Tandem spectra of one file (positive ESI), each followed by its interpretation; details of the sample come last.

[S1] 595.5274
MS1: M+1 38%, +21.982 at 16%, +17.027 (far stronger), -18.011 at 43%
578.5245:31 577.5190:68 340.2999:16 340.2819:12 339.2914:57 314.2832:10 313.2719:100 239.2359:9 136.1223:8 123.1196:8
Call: Tentative composition C37H71O5+. RT = 5.6 min CE 20.
Fragment ions: 577.5190 C37H69O4+ (H2O lost); 339.2914 C21H39O3+; 313.2719 C19H37O3+; 239.2359 C16H31O+

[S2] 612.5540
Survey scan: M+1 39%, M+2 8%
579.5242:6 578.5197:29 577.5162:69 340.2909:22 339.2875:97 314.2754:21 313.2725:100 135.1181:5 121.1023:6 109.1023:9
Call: Fragments are those of a diacylglycerol. Mass fits DG 16:0_18:1, C37H70O5, as [M+NH4]+. Double-bond positions are not determined. RT = 5.5 min CE 20.
Fragment ions: 577.5162 C37H69O4+ (H2O + NH3 lost); 339.2875 C21H39O3+; 313.2725 C19H37O3+; 109.1023 C8H13+

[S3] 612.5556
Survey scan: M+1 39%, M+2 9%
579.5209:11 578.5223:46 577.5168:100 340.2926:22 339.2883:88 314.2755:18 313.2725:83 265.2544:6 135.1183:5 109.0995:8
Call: DG 16:0_18:1, C37H70O5, [M+NH4]+; diacylglycerol by its class-specific fragments. Double-bond positions are not determined. RT = 5.6 min CE 20.
Fragment ions: 577.5168 C37H69O4+ (H2O + NH3 lost); 339.2883 C21H39O3+; 313.2725 C19H37O3+; 265.2544 C18H33O+

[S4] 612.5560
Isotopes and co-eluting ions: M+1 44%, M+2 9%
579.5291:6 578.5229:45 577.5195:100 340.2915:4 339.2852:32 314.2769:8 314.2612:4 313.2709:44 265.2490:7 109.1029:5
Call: DG 16:0_18:1, C37H70O5, [M+NH4]+ (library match). Double-bond positions are not determined. RT = 5.6 min CE 20.
Fragment ions: 577.5195 C37H69O4+ (H2O + NH3 lost)

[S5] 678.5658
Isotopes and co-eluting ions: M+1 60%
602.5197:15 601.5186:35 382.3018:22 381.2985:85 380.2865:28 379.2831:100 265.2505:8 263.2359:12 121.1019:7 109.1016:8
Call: Tentative composition C41H76NO6+. RT = 5.7 min CE 20.
Fragment ions: 601.5186 C39H69O4+ (C2H7NO2 lost); 381.2985 C23H41O4+; 379.2831 C23H39O4+; 263.2359 C18H31O+; 109.1016 C8H13+

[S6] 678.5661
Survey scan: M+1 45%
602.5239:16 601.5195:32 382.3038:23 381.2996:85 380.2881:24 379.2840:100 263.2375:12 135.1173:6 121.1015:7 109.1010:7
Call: Tentative composition C41H76NO6+. RT = 5.7 min CE 20.
Fragment ions: 601.5195 C39H69O4+ (C2H7NO2 lost); 381.2996 C23H41O4+; 379.2840 C23H39O4+; 263.2375 C18H31O+; 109.1010 C8H13+

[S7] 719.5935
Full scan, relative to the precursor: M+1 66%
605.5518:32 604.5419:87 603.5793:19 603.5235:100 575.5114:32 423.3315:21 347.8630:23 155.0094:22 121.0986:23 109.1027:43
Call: Composition C43H79N2O6+; not identified further. This ion alone may not settle the call. RT = 5.7 min CE 20.
Fragment ions: 605.5518 C39H73O4+ (C4H6N2O2 lost); 603.5793 C39H75N2O2+ (C4H4O4 lost); 603.5235 C41H67N2O+ (C2H12O5 lost); 423.3315 C25H45NO4+•; 155.0094 C5H3N2O4+

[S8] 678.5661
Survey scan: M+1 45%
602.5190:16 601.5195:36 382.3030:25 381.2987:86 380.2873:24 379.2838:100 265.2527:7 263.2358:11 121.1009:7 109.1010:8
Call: Tentative composition C41H76NO6+. RT = 5.7 min CE 20.
Fragment ions: 601.5195 C39H69O4+ (C2H7NO2 lost); 381.2987 C23H41O4+; 379.2838 C23H39O4+; 265.2527 C18H33O+; 263.2358 C18H31O+; 109.1010 C8H13+

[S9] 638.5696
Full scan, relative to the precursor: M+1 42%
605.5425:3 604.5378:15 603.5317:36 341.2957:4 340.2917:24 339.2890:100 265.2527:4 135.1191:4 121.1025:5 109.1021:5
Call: Lipid: DG 18:1_18:1 (C39H72O5, [M+NH4]+). RT = 5.5 min CE 20.
Fragment ions: 603.5317 C39H71O4+ (H2O + NH3 lost); 339.2890 C21H39O3+; 265.2527 C18H33O+; 109.1021 C8H13+

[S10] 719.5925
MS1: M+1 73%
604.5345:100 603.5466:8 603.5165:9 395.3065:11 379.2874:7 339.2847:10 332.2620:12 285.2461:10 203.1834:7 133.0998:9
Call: Composition C43H79N2O6+; not identified further. This ion alone may not settle the call. RT = 5.7 min CE 20.
Fragment ions: 603.5466 C38H71N2O3+ (C5H8O3 lost); 603.5165 C42H67O2+ (CH12N2O4 lost); 395.3065 C26H39N2O+

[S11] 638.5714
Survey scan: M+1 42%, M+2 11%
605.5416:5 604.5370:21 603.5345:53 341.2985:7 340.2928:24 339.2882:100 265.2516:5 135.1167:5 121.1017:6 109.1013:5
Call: diacylglycerol; DG 18:1_18:1; C39H72O5; [M+NH4]+. Double-bond positions are not determined. RT = 5.7 min CE 20.
Fragment ions: 603.5345 C39H71O4+ (H2O + NH3 lost); 339.2882 C21H39O3+; 265.2516 C18H33O+; 109.1013 C8H13+

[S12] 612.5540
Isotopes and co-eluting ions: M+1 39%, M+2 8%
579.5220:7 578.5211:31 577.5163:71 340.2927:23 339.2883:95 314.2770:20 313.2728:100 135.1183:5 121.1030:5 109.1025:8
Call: Head-group and chain ions give diacylglycerol: DG 16:0_18:1, C37H70O5, [M+NH4]+. RT = 5.5 min CE 20.
Fragment ions: 577.5163 C37H69O4+ (H2O + NH3 lost); 339.2883 C21H39O3+; 313.2728 C19H37O3+

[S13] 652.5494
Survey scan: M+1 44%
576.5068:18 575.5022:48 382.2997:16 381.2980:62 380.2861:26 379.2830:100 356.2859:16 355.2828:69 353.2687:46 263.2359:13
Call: Ion C39H74NO6+, likely [M+NH4]+ of C39H70O6; structure open. Class: Glycerolipids. RT = 5.6 min CE 20.
Fragment ions: 575.5022 C37H67O4+ (C2H7NO2 lost); 381.2980 C23H41O4+; 379.2830 C23H39O4+; 355.2828 C21H39O4+; 353.2687 C21H37O4+; 263.2359 C18H31O+

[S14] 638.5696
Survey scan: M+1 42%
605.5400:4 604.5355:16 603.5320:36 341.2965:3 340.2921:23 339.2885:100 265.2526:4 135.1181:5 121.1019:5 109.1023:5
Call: DG 18:1_18:1, C39H72O5, [M+NH4]+; diacylglycerol by its class-specific fragments. RT = 5.5 min CE 20.
Fragment ions: 603.5320 C39H71O4+ (H2O + NH3 lost); 339.2885 C21H39O3+; 265.2526 C18H33O+

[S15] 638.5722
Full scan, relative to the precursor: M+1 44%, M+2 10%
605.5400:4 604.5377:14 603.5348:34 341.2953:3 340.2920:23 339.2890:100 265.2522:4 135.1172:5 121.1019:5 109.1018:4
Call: diacylglycerol; DG 18:1_18:1; C39H72O5; [M+NH4]+. RT = 5.6 min CE 20.
Fragment ions: 603.5348 C39H71O4+ (H2O + NH3 lost); 339.2890 C21H39O3+; 265.2522 C18H33O+

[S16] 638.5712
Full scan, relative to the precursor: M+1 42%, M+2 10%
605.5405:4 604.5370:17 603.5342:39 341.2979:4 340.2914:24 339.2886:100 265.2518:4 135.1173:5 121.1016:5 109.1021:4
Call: [M+NH4]+ of DG 18:1_18:1, C39H72O5 (rule-based lipid annotation). RT = 5.6 min CE 20.
Fragment ions: 603.5342 C39H71O4+ (H2O + NH3 lost); 339.2886 C21H39O3+; 265.2518 C18H33O+

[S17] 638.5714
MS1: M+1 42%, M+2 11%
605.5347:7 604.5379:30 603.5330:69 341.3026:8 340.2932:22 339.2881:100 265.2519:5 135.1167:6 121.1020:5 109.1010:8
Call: Lipid: DG 18:1_18:1 (C39H72O5, [M+NH4]+). Chain lengths come from the fragments; sn-positions and double-bond positions are open. RT = 5.7 min CE 20.
Fragment ions: 603.5330 C39H71O4+ (H2O + NH3 lost); 339.2881 C21H39O3+; 265.2519 C18H33O+; 109.1010 C8H13+

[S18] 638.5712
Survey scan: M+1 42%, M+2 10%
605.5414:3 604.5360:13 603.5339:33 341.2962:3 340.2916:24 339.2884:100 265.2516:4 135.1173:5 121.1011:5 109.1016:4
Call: Lipid: DG 18:1_18:1 (C39H72O5, [M+NH4]+). Double-bond positions are not determined. RT = 5.6 min CE 20.
Fragment ions: 603.5339 C39H71O4+ (H2O + NH3 lost); 339.2884 C21H39O3+; 265.2516 C18H33O+

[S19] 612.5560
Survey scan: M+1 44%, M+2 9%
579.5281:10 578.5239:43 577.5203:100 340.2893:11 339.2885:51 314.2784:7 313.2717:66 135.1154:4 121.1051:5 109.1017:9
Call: Fragments are those of a diacylglycerol. Mass fits DG 16:0_18:1, C37H70O5, as [M+NH4]+. Double-bond positions are not determined. RT = 5.6 min CE 20.
Fragment ions: 577.5203 C37H69O4+ (H2O + NH3 lost); 339.2885 C21H39O3+; 313.2717 C19H37O3+; 109.1017 C8H13+

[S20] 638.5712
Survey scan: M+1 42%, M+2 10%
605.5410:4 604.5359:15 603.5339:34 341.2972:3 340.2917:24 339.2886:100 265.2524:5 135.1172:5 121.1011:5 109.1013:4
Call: DG 18:1_18:1, C39H72O5, [M+NH4]+; diacylglycerol by its class-specific fragments. RT = 5.6 min CE 20.
Fragment ions: 603.5339 C39H71O4+ (H2O + NH3 lost); 339.2886 C21H39O3+; 265.2524 C18H33O+; 109.1013 C8H13+

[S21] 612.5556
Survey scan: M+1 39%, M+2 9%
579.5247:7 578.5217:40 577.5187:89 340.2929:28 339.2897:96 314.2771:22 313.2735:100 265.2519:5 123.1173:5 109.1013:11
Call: Lipid: DG 16:0_18:1 (C37H70O5, [M+NH4]+). Double-bond positions are not determined. RT = 5.6 min CE 20.
Fragment ions: 577.5187 C37H69O4+ (H2O + NH3 lost); 339.2897 C21H39O3+; 313.2735 C19H37O3+; 265.2519 C18H33O+; 109.1013 C8H13+

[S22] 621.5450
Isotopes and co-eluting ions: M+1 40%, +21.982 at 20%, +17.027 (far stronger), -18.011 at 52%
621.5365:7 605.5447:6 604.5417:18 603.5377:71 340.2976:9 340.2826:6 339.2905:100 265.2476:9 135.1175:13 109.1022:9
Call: Ion C39H73O5+, likely [M+H]+ of C39H72O5; structure open. RT = 5.6 min CE 20.
Fragment ions: 603.5377 C39H71O4+ (H2O lost); 339.2905 C21H39O3+; 109.1022 C8H13+

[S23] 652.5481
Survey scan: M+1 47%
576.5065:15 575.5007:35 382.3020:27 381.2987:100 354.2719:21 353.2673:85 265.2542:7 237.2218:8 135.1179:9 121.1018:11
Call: Ion C39H74NO6+, likely [M+NH4]+ of C39H70O6; structure open. Class: Glycerolipids. RT = 5.5 min CE 20.
Fragment ions: 575.5007 C37H67O4+ (C2H7NO2 lost); 381.2987 C23H41O4+; 353.2673 C21H37O4+; 265.2542 C18H33O+; 237.2218 C16H29O+

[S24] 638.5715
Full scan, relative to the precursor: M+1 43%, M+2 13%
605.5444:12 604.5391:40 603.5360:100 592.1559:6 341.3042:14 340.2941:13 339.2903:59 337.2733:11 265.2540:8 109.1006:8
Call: [M+NH4]+ of DG 18:1_18:1, C39H72O5 (rule-based lipid annotation). RT = 5.7 min CE 20.
Fragment ions: 603.5360 C39H71O4+ (H2O + NH3 lost); 341.3042 C21H41O3+; 339.2903 C21H39O3+; 337.2733 C21H37O3+; 265.2540 C18H33O+; 109.1006 C8H13+

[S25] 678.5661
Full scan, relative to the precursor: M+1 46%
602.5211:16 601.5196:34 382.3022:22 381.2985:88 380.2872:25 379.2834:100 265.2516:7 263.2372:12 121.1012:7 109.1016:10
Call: Tentative composition C41H76NO6+. RT = 5.7 min CE 20.
Fragment ions: 601.5196 C39H69O4+ (C2H7NO2 lost); 381.2985 C23H41O4+; 379.2834 C23H39O4+; 265.2516 C18H33O+; 263.2372 C18H31O+; 109.1016 C8H13+

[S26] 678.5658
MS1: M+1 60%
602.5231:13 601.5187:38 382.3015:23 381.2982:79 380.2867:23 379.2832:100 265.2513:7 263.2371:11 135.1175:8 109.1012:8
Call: Tentative composition C41H76NO6+. RT = 5.6 min CE 20.
Fragment ions: 601.5187 C39H69O4+ (C2H7NO2 lost); 381.2982 C23H41O4+; 379.2832 C23H39O4+; 265.2513 C18H33O+; 263.2371 C18H31O+; 109.1012 C8H13+

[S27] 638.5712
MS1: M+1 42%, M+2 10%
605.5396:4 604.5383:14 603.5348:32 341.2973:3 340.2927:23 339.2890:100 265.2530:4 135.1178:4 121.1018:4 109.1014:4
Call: Level 3: DG 18:1_18:1 | C39H72O5 | [M+NH4]+. RT = 5.6 min CE 20.
Fragment ions: 603.5348 C39H71O4+ (H2O + NH3 lost); 339.2890 C21H39O3+; 265.2530 C18H33O+

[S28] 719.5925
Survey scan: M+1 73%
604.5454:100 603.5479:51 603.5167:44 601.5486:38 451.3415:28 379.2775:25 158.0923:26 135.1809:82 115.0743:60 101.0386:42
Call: Composition C43H79N2O6+; not identified further. This ion alone may not settle the call. RT = 5.7 min CE 20.
Fragment ions: 604.5454 C42H70NO+ (CH9NO5 lost); 603.5479 C38H71N2O3+ (C5H8O3 lost); 603.5167 C42H67O2+ (CH12N2O4 lost); 451.3415 C27H47O5+; 115.0743 C6H11O2+; 101.0386 C8H5+

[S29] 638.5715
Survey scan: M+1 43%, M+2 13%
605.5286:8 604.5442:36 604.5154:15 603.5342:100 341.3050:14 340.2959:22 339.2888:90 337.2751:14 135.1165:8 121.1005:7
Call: Fragments are those of a diacylglycerol. Mass fits DG 18:1_18:1, C39H72O5, as [M+NH4]+. RT = 5.7 min CE 20.
Fragment ions: 604.5442 C39H72O4+•; 603.5342 C39H71O4+ (H2O + NH3 lost); 341.3050 C21H41O3+; 339.2888 C21H39O3+; 337.2751 C21H37O3+

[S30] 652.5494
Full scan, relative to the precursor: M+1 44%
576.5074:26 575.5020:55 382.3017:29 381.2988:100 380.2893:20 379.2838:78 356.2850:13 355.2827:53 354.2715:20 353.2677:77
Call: Ion C39H74NO6+, likely [M+NH4]+ of C39H70O6; structure open. RT = 5.6 min CE 20.
Fragment ions: 575.5020 C37H67O4+ (C2H7NO2 lost); 381.2988 C23H41O4+; 379.2838 C23H39O4+; 355.2827 C21H39O4+; 353.2677 C21H37O4+

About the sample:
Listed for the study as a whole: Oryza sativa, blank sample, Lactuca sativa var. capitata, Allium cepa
Acquired on: Waters Xevo G2 Q-Tof
Sample metadata: tissue: fruit storage parenchyma(fruit flesh); organism: Persea americana
Project: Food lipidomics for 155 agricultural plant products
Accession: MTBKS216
